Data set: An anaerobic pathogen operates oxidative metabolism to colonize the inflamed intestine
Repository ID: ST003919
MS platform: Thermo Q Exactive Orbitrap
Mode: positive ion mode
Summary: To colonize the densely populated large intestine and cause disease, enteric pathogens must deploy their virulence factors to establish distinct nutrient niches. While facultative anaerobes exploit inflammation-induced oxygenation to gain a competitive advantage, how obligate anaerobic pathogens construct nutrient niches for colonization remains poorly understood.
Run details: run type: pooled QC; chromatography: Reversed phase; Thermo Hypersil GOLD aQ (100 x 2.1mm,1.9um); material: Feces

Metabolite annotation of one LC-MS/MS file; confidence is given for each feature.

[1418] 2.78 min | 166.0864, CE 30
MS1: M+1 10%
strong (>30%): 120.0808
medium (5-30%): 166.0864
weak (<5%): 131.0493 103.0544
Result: [M+H]+ of Phenylalanine (C9H11NO2); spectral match. NC(Cc1ccccc1)C(=O)O. Belongs to Organic acids and derivatives > Carboxylic acids and derivatives.
Annotated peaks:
- 166.0864 = C9H12NO2+ precursor
- 131.0493 = C9H7O+ (H2O + NH3 lost)
- 120.0808 = C8H10N+ (CH2O2 lost)
- 103.0544 = C8H7+ (CH5NO2 lost)

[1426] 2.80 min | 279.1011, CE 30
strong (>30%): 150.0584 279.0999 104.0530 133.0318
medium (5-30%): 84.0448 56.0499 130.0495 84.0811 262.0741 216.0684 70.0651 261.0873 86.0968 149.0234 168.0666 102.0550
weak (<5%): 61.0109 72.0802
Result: C10H18N2O5S, seen as [M+H]+. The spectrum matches gamma-Glutamylmethionine, CSCCC(NC(=O)CCC(N)C(=O)O)C(=O)O (MSI level 2).
Annotated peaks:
- 279.0999 = C10H19N2O5S+ precursor
- 262.0741 = C10H16NO5S+ (NH3 lost)
- 216.0684 = C9H14NO3S+ (CH5NO2 lost)
- 168.0666 = C8H10NO3+ (C2H9NO2S lost)
- 150.0584 = C5H12NO2S+ (*NC(CCSC)C(=O)O)
- 133.0318 = C5H9O2S+ (*C(CCSC)C(=O)O)
- 130.0495 = C5H8NO3+ (*C(=O)CCC(N)C(=O)O)
- 104.0530 = C4H10NS+ (C6H9NO5 lost)
- 102.0550 = C4H8NO2+ (*CCC(N)C(=O)O)
- 84.0448 = C4H6NO+ (C6H13NO4S lost)
- 61.0109 = C2H5S+
- 56.0499 = C3H6N+

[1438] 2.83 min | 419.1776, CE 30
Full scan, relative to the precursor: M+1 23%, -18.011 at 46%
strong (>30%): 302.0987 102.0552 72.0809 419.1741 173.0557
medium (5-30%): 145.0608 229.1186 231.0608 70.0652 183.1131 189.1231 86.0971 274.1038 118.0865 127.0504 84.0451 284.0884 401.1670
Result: C16H27N4O9+; most likely C16H26N4O9 as [M+H]+. No structure assigned. Class: Polypeptides. Estimated probability 0.96.
Annotated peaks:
- 419.1741 = C16H27N4O9+ precursor
- 401.1670 = C16H25N4O8+ (H2O lost)
- 302.0987 = C11H16N3O7+ (C5H11NO2 lost)
- 284.0884 = C11H14N3O6+ (C5H13NO3 lost)
- 274.1038 = C10H16N3O6+ (C6H11NO3 lost)
- 231.0608 = C8H11N2O6+ (C8H16N2O3 lost)
- 229.1186 = C10H17N2O4+ (C6H10N2O5 lost)
- 189.1231 = C8H17N2O3+
- 183.1131 = C9H15N2O2+
- 173.0557 = C6H9N2O4+
- 145.0608 = C5H9N2O3+
- 127.0504 = C5H7N2O2+
- 118.0865 = C5H12NO2+
- 102.0552 = C4H8NO2+
- 86.0971 = C5H12N+
- 84.0451 = C4H6NO+
- 72.0809 = C4H10N+
- 70.0652 = C4H8N+
Chance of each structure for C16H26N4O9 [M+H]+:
- CC(C)C(NC(=O)C(CCC(=O)O)NC(=O)CNC(=O)C(N)CC(=O)O)C(=O)O (in silico), p=0.11
- CC(C)C(NC(=O)C(CCC(=O)O)NC(=O)C(CC(=O)O)NC(=O)CN)C(=O)O (in silico), p=0.03
- not listed, p=0.86

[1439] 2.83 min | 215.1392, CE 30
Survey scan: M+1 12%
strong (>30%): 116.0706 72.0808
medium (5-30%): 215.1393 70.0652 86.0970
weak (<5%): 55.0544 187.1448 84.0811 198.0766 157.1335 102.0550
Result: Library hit: Valylproline; C10H18N2O3; [M+H]+; O=C(C(N)C(C)C)N1CCCC1C(=O)O. Compound class: Organic acids and derivatives > Carboxylic acids and derivatives.
Annotated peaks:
- 215.1393 = C10H19N2O3+ precursor
- 116.0706 = C5H10NO2+ (*N1CCCC1C(=O)O)
- 86.0970 = C5H12N+ (C5H7NO3 lost)
- 84.0811 = C5H10N+ (C5H9NO3 lost)
- 72.0808 = C4H10N+ valine immonium
- 70.0652 = C4H8N+ pyrrolinium (proline/pyrrolidine immonium)
- 55.0544 = C4H7+ (C6H12N2O3 lost)

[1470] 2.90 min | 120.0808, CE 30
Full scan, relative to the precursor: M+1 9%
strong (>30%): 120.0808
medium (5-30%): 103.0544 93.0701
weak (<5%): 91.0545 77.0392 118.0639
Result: Ion formula C8H10N+; adduct and structure open. May be an in-source fragment. Estimated probability 1.00.
Annotated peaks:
- 120.0808 = C8H10N+ precursor
- 103.0544 = C8H7+ (NH3 lost)
- 93.0701 = C7H9+ (HCN lost)
- 91.0545 = C7H7+ (CH3N lost)

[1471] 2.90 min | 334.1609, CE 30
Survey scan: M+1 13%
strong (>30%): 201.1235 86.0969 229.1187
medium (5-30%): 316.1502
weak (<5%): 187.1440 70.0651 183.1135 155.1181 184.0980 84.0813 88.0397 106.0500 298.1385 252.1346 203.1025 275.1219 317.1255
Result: C13H24N3O7+; most likely C13H23N3O7 as [M+H]+. No structure assigned. Estimated probability 0.97.
Annotated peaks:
- 316.1502 = C13H22N3O6+ (H2O lost)
- 229.1187 = C10H17N2O4+ (C3H7NO3 lost)
- 201.1235 = C9H17N2O3+ (C4H7NO4 lost)
- 187.1440 = C9H19N2O2+ (C4H5NO5 lost)
- 183.1135 = C9H15N2O2+ (C4H9NO5 lost)
- 155.1181 = C8H15N2O+ (C5H9NO6 lost)
- 86.0969 = C5H12N+
- 70.0651 = C4H8N+

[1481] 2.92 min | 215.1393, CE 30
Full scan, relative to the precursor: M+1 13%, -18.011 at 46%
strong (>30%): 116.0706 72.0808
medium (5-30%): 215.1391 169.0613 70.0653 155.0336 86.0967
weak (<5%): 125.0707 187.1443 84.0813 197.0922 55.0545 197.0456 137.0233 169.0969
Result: Putatively Valylproline (C10H18N2O3, [M+H]+): CC(C)C(N)C(=O)N1CCCC1C(=O)O. (Organic acids and derivatives > Carboxylic acids and derivatives).
Annotated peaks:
- 215.1391 = C10H19N2O3+ precursor
- 125.0707 = C6H9N2O+ (C4H10O2 lost)
- 116.0706 = C5H10NO2+ (*N1CCCC1C(=O)O)
- 86.0967 = C5H12N+ (C5H7NO3 lost)
- 84.0813 = C5H10N+ (C5H9NO3 lost)
- 72.0808 = C4H10N+ valine immonium
- 70.0653 = C4H8N+ pyrrolinium (proline/pyrrolidine immonium)
- 55.0545 = C4H7+ (C6H12N2O3 lost)

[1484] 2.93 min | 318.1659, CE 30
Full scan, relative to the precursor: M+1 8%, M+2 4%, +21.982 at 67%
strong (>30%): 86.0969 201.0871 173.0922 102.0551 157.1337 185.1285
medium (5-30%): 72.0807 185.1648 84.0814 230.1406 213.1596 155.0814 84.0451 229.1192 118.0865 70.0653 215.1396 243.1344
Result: C13H24N3O6+; most likely C13H23N3O6 as [M+H]+. No structure assigned. Estimated probability 0.97.
Annotated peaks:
- 243.1344 = C11H19N2O4+ (C2H5NO2 lost)
- 229.1192 = C10H17N2O4+ (C3H7NO2 lost)
- 215.1396 = C10H19N2O3+ (C3H5NO3 lost)
- 213.1596 = C11H21N2O2+ (C2H3NO4 lost)
- 201.0871 = C8H13N2O4+ (C5H11NO2 lost)
- 185.1648 = C10H21N2O+ (C3H3NO5 lost)
- 185.1285 = C9H17N2O2+ (C4H7NO4 lost)
- 173.0922 = C7H13N2O3+ (C6H11NO3 lost)
- 157.1337 = C8H17N2O+ (C5H7NO5 lost)
- 155.0814 = C7H11N2O2+ (C6H13NO4 lost)
- 118.0865 = C5H12NO2+
- 102.0551 = C4H8NO2+
- 86.0969 = C5H12N+
- 84.0814 = C5H10N+
- 84.0451 = C4H6NO+
- 72.0807 = C4H10N+
- 70.0653 = C4H8N+
Chance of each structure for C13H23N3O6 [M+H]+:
- Ala-Glu-Val, CC(N)C(=O)NC(CCC(=O)O)C(=O)NC(C(=O)O)C(C)C, p=0.32
- not listed, p=0.68

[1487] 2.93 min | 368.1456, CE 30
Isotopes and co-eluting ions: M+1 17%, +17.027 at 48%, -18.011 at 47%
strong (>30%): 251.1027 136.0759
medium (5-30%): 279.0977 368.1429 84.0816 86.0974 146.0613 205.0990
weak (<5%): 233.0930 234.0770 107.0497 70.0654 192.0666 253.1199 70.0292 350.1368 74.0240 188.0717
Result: C16H22N3O7+; most likely C16H21N3O7 as [M+H]+. No structure assigned. Estimated probability 1.00.
Annotated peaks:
- 368.1429 = C16H22N3O7+ precursor
- 279.0977 = C13H15N2O5+ (C3H7NO2 lost)
- 251.1027 = C12H15N2O4+ (C4H7NO3 lost)
- 234.0770 = C12H12NO4+ (C4H10N2O3 lost)
- 233.0930 = C12H13N2O3+ (C4H9NO4 lost)
- 136.0759 = C8H10NO+
- 86.0974 = C5H12N+
- 84.0816 = C5H10N+
Chance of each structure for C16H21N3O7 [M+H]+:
- Asp-Tyr-Ala, CC(NC(=O)C(Cc1ccc(O)cc1)NC(=O)C(N)CC(=O)O)C(=O)O, p=0.44
- not listed, p=0.56

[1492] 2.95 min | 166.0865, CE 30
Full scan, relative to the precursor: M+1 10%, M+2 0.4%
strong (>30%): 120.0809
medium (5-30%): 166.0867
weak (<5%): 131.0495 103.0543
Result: C9H11NO2, seen as [M+H]+. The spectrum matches Phenylalanine, NC(Cc1ccccc1)C(=O)O (MSI level 2). Belongs to Organic acids and derivatives / Carboxylic acids and derivatives.
Annotated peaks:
- 166.0867 = C9H12NO2+ precursor
- 131.0495 = C9H7O+ (H2O + NH3 lost)
- 120.0809 = C8H10N+ (CH2O2 lost)
- 103.0543 = C8H7+ (CH5NO2 lost)

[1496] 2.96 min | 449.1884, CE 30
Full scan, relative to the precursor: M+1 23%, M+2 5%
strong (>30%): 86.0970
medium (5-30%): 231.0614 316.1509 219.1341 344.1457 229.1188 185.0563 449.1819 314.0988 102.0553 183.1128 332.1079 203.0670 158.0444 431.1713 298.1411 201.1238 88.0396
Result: C17H29N4O10+; most likely C17H28N4O10 as [M+H]+. No structure assigned. Estimated probability 0.97.
Annotated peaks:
- 344.1457 = C14H22N3O7+ (C3H7NO3 lost)
- 316.1509 = C13H22N3O6+ (C4H7NO4 lost)
- 314.0988 = C12H16N3O7+ (C5H13NO3 lost)
- 231.0614 = C8H11N2O6+
- 229.1188 = C10H17N2O4+
- 219.1341 = C9H19N2O4+
- 203.0670 = C7H11N2O5+
- 201.1238 = C9H17N2O3+
- 185.0563 = C7H9N2O4+
- 183.1128 = C9H15N2O2+
- 158.0444 = C6H8NO4+
- 102.0553 = C4H8NO2+
- 88.0396 = C3H6NO2+
- 86.0970 = C5H12N+

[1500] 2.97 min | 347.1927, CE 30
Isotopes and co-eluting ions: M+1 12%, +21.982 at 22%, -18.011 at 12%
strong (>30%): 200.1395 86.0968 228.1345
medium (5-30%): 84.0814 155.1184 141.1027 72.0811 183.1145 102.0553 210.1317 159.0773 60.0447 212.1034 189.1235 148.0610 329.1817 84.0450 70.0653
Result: C14H27N4O6+; most likely C14H26N4O6 as [M+H]+. No structure assigned. Estimated probability 0.96.
Annotated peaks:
- 329.1817 = C14H25N4O5+ (H2O lost)
- 228.1345 = C10H18N3O3+ (C4H9NO3 lost)
- 212.1034 = C9H14N3O3+ (C5H13NO3 lost)
- 200.1395 = C9H18N3O2+ (C5H9NO4 lost)
- 189.1235 = C8H17N2O3+ (C6H10N2O3 lost)
- 159.0773 = C6H11N2O3+ (C8H16N2O3 lost)
- 155.1184 = C8H15N2O+ (C6H12N2O5 lost)
- 148.0610 = C5H10NO4+ (C9H17N3O2 lost)
- 141.1027 = C7H13N2O+
- 102.0553 = C4H8NO2+
- 86.0968 = C5H12N+
- 84.0814 = C5H10N+
- 84.0450 = C4H6NO+
- 72.0811 = C4H10N+
- 70.0653 = C4H8N+
- 60.0447 = C2H6NO+
Chance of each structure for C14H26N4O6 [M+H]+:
- Asn-Ile-Thr, CCC(C)C(NC(=O)C(N)CC(N)=O)C(=O)NC(C(=O)O)C(C)O, p=0.06
- Asn-Leu-Thr, CC(C)CC(NC(=O)C(N)CC(N)=O)C(=O)NC(C(=O)O)C(C)O, p=0.04
- not listed, p=0.90

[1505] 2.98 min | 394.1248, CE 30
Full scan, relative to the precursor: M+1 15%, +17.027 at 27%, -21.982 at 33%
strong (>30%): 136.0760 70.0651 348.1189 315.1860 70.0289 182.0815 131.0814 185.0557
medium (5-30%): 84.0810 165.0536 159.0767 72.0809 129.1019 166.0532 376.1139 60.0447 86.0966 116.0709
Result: Tentative composition C17H20N3O8+. Estimated probability 0.79.
Annotated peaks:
- 376.1139 = C17H18N3O7+ (H2O lost)
- 348.1189 = C16H18N3O6+ (CH2O2 lost)
- 185.0557 = C7H9N2O4+
- 182.0815 = C9H12NO3+
- 166.0532 = C11H6N2+•
- 165.0536 = C7H7N3O2+•
- 159.0767 = C6H11N2O3+
- 136.0760 = C8H10NO+
- 131.0814 = C5H11N2O2+
- 129.1019 = C6H13N2O+
- 116.0709 = C5H10NO2+
- 86.0966 = C5H12N+
- 84.0810 = C5H10N+
- 72.0809 = C4H10N+
- 70.0651 = C4H8N+
- 70.0289 = C3H4NO+
- 60.0447 = C2H6NO+

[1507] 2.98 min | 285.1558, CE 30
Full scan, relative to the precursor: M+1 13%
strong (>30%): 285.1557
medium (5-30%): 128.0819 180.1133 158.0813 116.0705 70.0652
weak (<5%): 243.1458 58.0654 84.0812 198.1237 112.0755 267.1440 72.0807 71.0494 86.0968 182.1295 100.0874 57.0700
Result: C12H21N4O4+; most likely C12H20N4O4 as [M+H]+. No structure assigned. Class: Carboxylic acids and derivatives. Estimated probability 0.81.
Annotated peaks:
- 285.1557 = C12H21N4O4+ precursor
- 243.1458 = C10H19N4O3+ (C2H2O lost)
- 198.1237 = C9H16N3O2+ (C3H5NO2 lost)
- 182.1295 = C9H16N3O+ (C3H5NO3 lost)
- 180.1133 = C9H14N3O+ (C3H7NO3 lost)
- 158.0813 = C7H12NO3+ (C5H9N3O lost)
- 128.0819 = C5H10N3O+ (C7H11NO3 lost)
- 116.0705 = C5H10NO2+ (C7H11N3O2 lost)
- 112.0755 = C6H10NO+ (C6H11N3O3 lost)
- 100.0874 = C4H10N3+ (C8H11NO4 lost)
- 86.0968 = C5H12N+ (C7H9N3O4 lost)
- 84.0812 = C5H10N+
- 72.0807 = C4H10N+
- 71.0494 = C4H7O+
- 70.0652 = C4H8N+
- 58.0654 = C3H8N+

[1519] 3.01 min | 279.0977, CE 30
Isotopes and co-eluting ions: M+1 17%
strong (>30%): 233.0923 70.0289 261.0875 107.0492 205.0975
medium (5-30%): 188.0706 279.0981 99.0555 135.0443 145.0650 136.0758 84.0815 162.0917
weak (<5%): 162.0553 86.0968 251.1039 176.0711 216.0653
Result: Ion formula C13H15N2O5+; adduct and structure open. Class: Carboxylic acids and derivatives. May be an in-source fragment. Estimated probability 0.99.
Annotated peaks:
- 279.0981 = C13H15N2O5+ precursor
- 261.0875 = C13H13N2O4+ (H2O lost)
- 233.0923 = C12H13N2O3+ (CH2O2 lost)
- 205.0975 = C11H13N2O2+ (C2H2O3 lost)
- 188.0706 = C11H10NO2+ (C2H5NO3 lost)
- 162.0917 = C10H12NO+ (C3H3NO4 lost)
- 162.0553 = C9H8NO2+ (C4H7NO3 lost)
- 145.0650 = C10H9O+ (C3H6N2O4 lost)
- 136.0758 = C8H10NO+ (C5H5NO4 lost)
- 135.0443 = C8H7O2+ (C5H8N2O3 lost)
- 107.0492 = C7H7O+ (C6H8N2O4 lost)
- 99.0555 = C4H7N2O+ (C9H8O4 lost)
- 84.0815 = C5H10N+ (C8H5NO5 lost)
- 70.0289 = C3H4NO+

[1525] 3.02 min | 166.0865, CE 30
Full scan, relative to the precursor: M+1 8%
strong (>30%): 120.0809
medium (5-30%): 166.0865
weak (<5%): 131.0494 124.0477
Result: [M+H]+, C9H11NO2, NC(Cc1ccccc1)C(=O)O, Phenylalanine [level 2]. Class: Organic acids and derivatives > Carboxylic acids and derivatives.
Annotated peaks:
- 166.0865 = C9H12NO2+ precursor
- 131.0494 = C9H7O+ (H2O + NH3 lost)
- 120.0809 = C8H10N+ (CH2O2 lost)

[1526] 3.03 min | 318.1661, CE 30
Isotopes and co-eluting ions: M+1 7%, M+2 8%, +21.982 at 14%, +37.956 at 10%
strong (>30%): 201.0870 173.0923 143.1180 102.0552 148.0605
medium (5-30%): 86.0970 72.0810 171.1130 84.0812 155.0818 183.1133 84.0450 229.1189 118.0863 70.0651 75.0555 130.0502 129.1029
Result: C13H24N3O6+; most likely C13H23N3O6 as [M+H]+. No structure assigned. Estimated probability 0.97.
Annotated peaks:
- 229.1189 = C10H17N2O4+ (C3H7NO2 lost)
- 201.0870 = C8H13N2O4+ (C5H11NO2 lost)
- 183.1133 = C9H15N2O2+ (C4H9NO4 lost)
- 173.0923 = C7H13N2O3+ (C6H11NO3 lost)
- 171.1130 = C8H15N2O2+ (C5H9NO4 lost)
- 155.0818 = C7H11N2O2+ (C6H13NO4 lost)
- 148.0605 = C5H10NO4+ (C8H14N2O2 lost)
- 143.1180 = C7H15N2O+ (C6H9NO5 lost)
- 130.0502 = C5H8NO3+ (C8H16N2O3 lost)
- 129.1029 = C6H13N2O+ (C7H11NO5 lost)
- 118.0863 = C5H12NO2+
- 102.0552 = C4H8NO2+
- 86.0970 = C5H12N+
- 84.0812 = C5H10N+
- 84.0450 = C4H6NO+
- 75.0555 = C2H7N2O+
- 72.0810 = C4H10N+
- 70.0651 = C4H8N+
Chance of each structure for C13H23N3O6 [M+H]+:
- Ala-Glu-Val, CC(N)C(=O)NC(CCC(=O)O)C(=O)NC(C(=O)O)C(C)C, p=0.32
- not listed, p=0.68

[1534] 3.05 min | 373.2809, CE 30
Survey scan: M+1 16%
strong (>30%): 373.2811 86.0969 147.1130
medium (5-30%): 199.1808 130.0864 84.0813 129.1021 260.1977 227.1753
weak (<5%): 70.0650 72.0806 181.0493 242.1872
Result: isoleucylisoleucyllysine, C18H36N4O4, [M+H]+, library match (level 2). SMILES CCC(C)C(N)C(=O)NC(C(=O)NC(CCCCN)C(=O)O)C(C)CC Isomers are not excluded. Class: Organic Polymers / Polypeptides.
Annotated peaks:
- 373.2811 = C18H37N4O4+ precursor
- 260.1977 = C12H26N3O3+ (C6H11NO lost)
- 242.1872 = C12H24N3O2+ (C6H13NO2 lost)
- 227.1753 = C12H23N2O2+ (C6H14N2O2 lost)
- 199.1808 = C11H23N2O+ (C7H14N2O3 lost)
- 147.1130 = C6H15N2O2+
- 130.0864 = C6H12NO2+
- 129.1021 = C6H13N2O+
- 86.0969 = C5H12N+
- 84.0813 = C5H10N+
- 72.0806 = C4H10N+
- 70.0650 = C4H8N+

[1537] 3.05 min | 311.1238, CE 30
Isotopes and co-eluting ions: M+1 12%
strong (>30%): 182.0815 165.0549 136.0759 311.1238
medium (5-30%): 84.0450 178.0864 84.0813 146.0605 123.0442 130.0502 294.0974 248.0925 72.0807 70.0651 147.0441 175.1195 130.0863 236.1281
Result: C14H18N2O6, [M+H]+: Glutamyltyrosine or an isomer (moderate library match). NC(CCC(O)=NC(Cc1ccc(O)cc1)C(=O)O)C(=O)O. Belongs to Organic acids and derivatives / Carboxylic acids and derivatives.
Annotated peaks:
- 311.1238 = C14H19N2O6+ precursor
- 294.0974 = C14H16NO6+ (NH3 lost)
- 248.0925 = C13H14NO4+ (CH5NO2 lost)
- 182.0815 = C9H12NO3+ (C5H7NO3 lost)
- 165.0549 = C9H9O3+ (C5H10N2O3 lost)
- 147.0441 = C9H7O2+ (C5H12N2O4 lost)
- 136.0759 = C8H10NO+ (C6H9NO5 lost)
- 130.0502 = C5H8NO3+ (C9H11NO3 lost)
- 123.0442 = C7H7O2+ (C7H12N2O4 lost)
- 84.0450 = C4H6NO+

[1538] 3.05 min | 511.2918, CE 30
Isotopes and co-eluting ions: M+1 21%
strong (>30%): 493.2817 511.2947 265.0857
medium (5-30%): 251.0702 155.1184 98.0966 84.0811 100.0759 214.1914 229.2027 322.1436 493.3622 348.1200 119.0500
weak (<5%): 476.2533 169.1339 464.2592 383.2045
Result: C28H39N4O5+; most likely C28H38N4O5 as [M+H]+. No structure assigned. Estimated probability 0.96.
Annotated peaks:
- 511.2947 = C28H39N4O5+ precursor
- 493.2817 = C28H37N4O4+ (H2O lost)
- 476.2533 = C28H34N3O4+ (H2O + NH3 lost)
- 322.1436 = C20H20NO3+ (C8H19N3O2 lost)
- 265.0857 = C17H13O3+
- 251.0702 = C16H11O3+
- 229.2027 = C11H25N4O+
- 214.1914 = C11H24N3O+
- 169.1339 = C9H17N2O+
- 155.1184 = C8H15N2O+
- 119.0500 = C8H7O+
- 100.0759 = C5H10NO+
- 98.0966 = C6H12N+
- 84.0811 = C5H10N+
